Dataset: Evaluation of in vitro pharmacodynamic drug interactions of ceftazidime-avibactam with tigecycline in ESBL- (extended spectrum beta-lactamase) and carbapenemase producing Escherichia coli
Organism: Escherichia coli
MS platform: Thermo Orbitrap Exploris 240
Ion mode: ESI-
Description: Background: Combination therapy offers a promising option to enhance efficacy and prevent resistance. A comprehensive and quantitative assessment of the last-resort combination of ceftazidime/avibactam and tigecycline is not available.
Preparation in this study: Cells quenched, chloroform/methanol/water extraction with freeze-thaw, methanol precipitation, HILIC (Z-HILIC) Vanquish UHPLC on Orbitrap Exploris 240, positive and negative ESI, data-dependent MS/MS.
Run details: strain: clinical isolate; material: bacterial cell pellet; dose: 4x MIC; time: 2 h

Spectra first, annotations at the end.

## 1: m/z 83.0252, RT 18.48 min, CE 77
40.0068  0.09; 41.0146  0.35; 67.9519  0.05; 68.0019  0.06 C2N2O-•; 83.0252  1.00 C3H3N2O- precursor
## 2: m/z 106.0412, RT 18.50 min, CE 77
41.0146  0.46; 64.0194  0.05 C4H2N-; 65.0146  0.07 C3HN2-; 106.0413  1.00 C5H4N3- precursor
## 3: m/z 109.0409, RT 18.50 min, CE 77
41.9553  0.14; 50.0036  0.13 C3N-; 67.0303  1.00 C3H3N2-; 109.0409  0.73 C5H5N2O- precursor
## 4: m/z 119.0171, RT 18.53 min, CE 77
49.9951  0.04; 59.9675  0.12; 60.0865  0.04; 60.9755  0.09 CHOS-; 76.9702  0.72 CHO2S-; 101.0067  0.07 C4H5OS-; 119.0171  1.00 C4H7O2S- precursor
## 5: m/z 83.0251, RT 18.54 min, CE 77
40.0067  0.05; 40.0194  0.04 C2H2N-; 41.0146  0.20; 41.9985  0.07 CNO-; 63.9608  0.03; 83.0252  1.00 C3H3N2O- precursor
## 6: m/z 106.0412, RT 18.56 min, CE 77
41.0146  0.49; 57.0100  0.05; 64.0195  0.11 C4H2N-; 65.0148  0.15 C3HN2-; 106.0413  1.00 C5H4N3- precursor
## 7: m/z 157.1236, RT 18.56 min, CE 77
59.0139  1.00 C2H3O2-; 87.9940  0.16; 157.1236  0.67 C9H17O2- precursor
## 8: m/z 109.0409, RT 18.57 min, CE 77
57.8996  0.20; 67.0303  0.78 C3H3N2-; 82.0297  0.24 C4H4NO-; 109.0409  1.00 C5H5N2O- precursor
## 9: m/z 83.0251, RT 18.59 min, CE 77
40.0067  0.05; 40.0194  0.09 C2H2N-; 41.0146  0.43; 41.9986  0.10 CNO-; 68.0019  0.06 C2N2O-•; 72.0707  0.04; 83.0252  1.00 C3H3N2O- precursor
## 10: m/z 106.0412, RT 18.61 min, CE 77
41.0146  0.71; 52.0530  0.03; 64.0194  0.08 C4H2N-; 65.0146  0.16 C3HN2-; 76.0540  0.02; 106.0413  1.00 C5H4N3- precursor
## 11: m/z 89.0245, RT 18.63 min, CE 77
43.0190  0.47 C2H3O-; 68.0970  0.25; 87.0014  0.21; 89.0244  1.00 C3H5O3- precursor
## 12: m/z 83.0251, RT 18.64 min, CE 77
41.0146  0.34; 41.9986  0.14 CNO-; 50.0101  0.05; 67.9404  0.08; 83.0253  1.00 C3H3N2O- precursor
## 13: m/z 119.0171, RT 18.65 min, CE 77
48.9947  0.04; 59.9674  0.14; 60.9753  0.17 CHOS-; 76.9703  0.64 CHO2S-; 101.0067  0.07 C4H5OS-; 119.0172  1.00 C4H7O2S- precursor
## 14: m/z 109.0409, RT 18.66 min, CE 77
50.0037  0.12 C3N-; 58.0300  0.09; 65.0145  0.07 C3HN2-; 67.0303  1.00 C3H3N2-; 68.0148  0.06 C3H2NO-; 82.0302  0.19 C4H4NO-; 109.0409  0.54 C5H5N2O- precursor
## 15: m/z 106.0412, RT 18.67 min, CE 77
41.0146  0.50; 47.9226  0.02; 64.0193  0.08 C4H2N-; 65.0146  0.14 C3HN2-; 106.0413  1.00 C5H4N3- precursor
## 16: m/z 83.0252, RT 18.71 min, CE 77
41.0146  0.30; 41.9988  0.08 CNO-; 68.0018  0.08 C2N2O-•; 83.0253  1.00 C3H3N2O- precursor
## 17: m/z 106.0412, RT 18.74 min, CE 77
41.0146  0.53; 64.0195  0.10 C4H2N-; 65.0147  0.14 C3HN2-; 106.0412  1.00 C5H4N3- precursor
## 18: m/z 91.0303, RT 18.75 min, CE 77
40.0194  0.44; 50.0038  0.96 C3N-; 64.0070  0.43 C3N2-•; 91.0306  1.00 C5H3N2- precursor
## 19: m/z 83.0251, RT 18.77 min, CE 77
40.0068  0.05; 40.0194  0.04 C2H2N-; 41.0146  0.29; 41.9985  0.09 CNO-; 83.0252  1.00 C3H3N2O- precursor
## 20: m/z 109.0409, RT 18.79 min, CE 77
40.0193  0.27 C2H2N-; 41.9986  0.43 CNO-; 50.0038  0.29 C3N-; 60.0185  0.13; 65.0144  0.15 C3HN2-; 67.0302  1.00 C3H3N2-; 70.0746  0.12; 109.0410  0.83 C5H5N2O- precursor

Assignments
1 (83.0252): C3H3N2O-; most likely C3H4N2O as [M-H]-. No structure assigned. Estimated probability 0.99.
Ranked candidates for C3H4N2O [M-H]-: N-cyanoacetamide, CC(=O)NC#N: 0.43; something else: 0.57
2 (106.0412): C5H4N3-; most likely C5H5N3 as [M-H]-. No structure assigned. Estimated probability 0.90.
Ranked candidates for C5H5N3 [M-H]-: 5-ethynyl-1H-imidazol-2-amine, C#Cc1cnc(N)[nH]1: 0.10; CC(CC#N)=NC#N (in silico): 0.04; something else: 0.86
3 (109.0409): C5H5N2O-; most likely C5H6N2O as [M-H]-. No structure assigned.
Ranked candidates for C5H6N2O [M-H]-: 1-Acetylimidazole, CC(=O)n1ccnc1: 0.30; something else: 0.70
4 (119.0171): Ion formula probably C4H7O2S-. Likely class: Sulfonyls. Estimated probability 0.51.
5 (83.0251): C3H3N2O-; most likely C3H4N2O as [M-H]-. No structure assigned.
Ranked candidates for C3H4N2O [M-H]-: N-cyanoacetamide, CC(=O)NC#N: 0.31; something else: 0.69
6 (106.0412): Composition C5H4N3-; not identified further.
7 (157.1236): C9H17O2-; most likely C9H18O2 as [M-H]-. No structure assigned.
8 (109.0409): C5H5N2O-; most likely C5H6N2O as [M-H]-. No structure assigned. Estimated probability 0.98.
Ranked candidates for C5H6N2O [M-H]-: 1-Acetylimidazole, CC(=O)n1ccnc1: 0.36; N-(1-cyanoethenyl)acetamide, C=C(C#N)NC(C)=O: 0.07; something else: 0.57
9 (83.0251): Composition C3H3N2O-; not identified further. Estimated probability 1.00.
10 (106.0412): C5H4N3-; most likely C5H5N3 as [M-H]-. No structure assigned.
Ranked candidates for C5H5N3 [M-H]-: 5-ethynyl-1H-imidazol-2-amine, C#Cc1cnc(N)[nH]1: 0.10; CC(CC#N)=NC#N (in silico): 0.04; something else: 0.86
11 (89.0245): Composition C3H5O3-; not identified further.
12 (83.0251): Composition C3H3N2O-; not identified further. Estimated probability 1.00.
Ranked candidates for C3H4N2O [M-H]-: 1,3-Dihydroimidazol-2-one, O=c1[nH]cc[nH]1: 0.28; 4H-1,3-oxazol-5-imine, N=C1CN=CO1: 0.05; Cyanoacetamide, N#CCC(N)=O: 0.04; something else: 0.63
13 (119.0171): Ion formula probably C4H7O2S-.
14 (109.0409): C5H5N2O-; most likely C5H6N2O as [M-H]-. No structure assigned.
Ranked candidates for C5H6N2O [M-H]-: N-[(Z)-2-cyanoethenyl]acetamide, CC(=O)NC=CC#N: 0.31; N-(1-cyanoethenyl)acetamide, C=C(C#N)NC(C)=O: 0.12; 1-Acetylimidazole, CC(=O)n1ccnc1: 0.04; something else: 0.53
15 (106.0412): C5H4N3-; most likely C5H5N3 as [M-H]-. No structure assigned. Estimated probability 0.90.
Ranked candidates for C5H5N3 [M-H]-: 5-ethynyl-1H-imidazol-2-amine, C#Cc1cnc(N)[nH]1: 0.10; CC(CC#N)=NC#N (in silico): 0.04; something else: 0.86
16 (83.0252): C3H3N2O-; most likely C3H4N2O as [M-H]-. No structure assigned. Estimated probability 0.99.
Ranked candidates for C3H4N2O [M-H]-: N-cyanoacetamide, CC(=O)NC#N: 0.37; something else: 0.63
17 (106.0412): C5H4N3-; most likely C5H5N3 as [M-H]-. No structure assigned.
Ranked candidates for C5H5N3 [M-H]-: 5-ethynyl-1H-imidazol-2-amine, C#Cc1cnc(N)[nH]1: 0.10; CC(CC#N)=NC#N (in silico): 0.04; something else: 0.86
18 (91.0303): Composition C5H3N2-; not identified further.
19 (83.0251): C3H3N2O-; most likely C3H4N2O as [M-H]-. No structure assigned.
Ranked candidates for C3H4N2O [M-H]-: N-cyanoacetamide, CC(=O)NC#N: 0.31; something else: 0.69
20 (109.0409): C5H5N2O-; most likely C5H6N2O as [M-H]-. No structure assigned.
Ranked candidates for C5H6N2O [M-H]-: N-[(Z)-2-cyanoethenyl]acetamide, CC(=O)NC=CC#N: 0.29; N-(1-cyanoethenyl)acetamide, C=C(C#N)NC(C)=O: 0.08; something else: 0.63
